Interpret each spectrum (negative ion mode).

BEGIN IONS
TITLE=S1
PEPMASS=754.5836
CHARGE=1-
58.0056 1
59.0135 12 C2H3O2-
71.0136 12 C3H3O2-
72.9929 1 C2HO3-
85.0294 2 C4H5O2-
87.0088 1 C3H3O3-
89.0243 19 C3H5O3-
101.0245 11 C4H5O3-
113.0245 6 C5H5O3-
119.0350 11 C4H7O4-
131.0349 1 C5H7O4-
143.0350 2 C6H7O4-
149.0453 1 C5H9O5-
161.0456 2 C6H9O5-
179.0562 5 C6H11O6-
251.2382 1 C17H31O-
253.2540 4 C17H33O-
281.2485 1 C18H33O2-
292.2643 1 C19H34NO-
299.2595 2 C18H35O3-
324.2911 2 C20H38NO2-
574.5208 17 C37H68NO3-
592.5313 7 C37H70NO4-
754.5850 100 C43H80NO9- precursor
END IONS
Composition C43H80NO9-; not identified further. (p = 1.00).

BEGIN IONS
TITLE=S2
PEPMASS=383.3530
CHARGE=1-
337.3478 27 C23H45O-
383.3533 100 C24H47O3- precursor
END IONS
Composition C24H47O3-; not identified further. Class: Fatty Acyls. (p = 1.00).

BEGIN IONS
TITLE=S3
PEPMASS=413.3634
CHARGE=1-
99.9257 9
100.9335 5
115.9206 34
116.9284 21
134.8945 8
144.9232 7
383.3529 100 C24H47O3-
384.3561 27
END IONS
Composition C25H49O4-; not identified further. (p = 0.99).
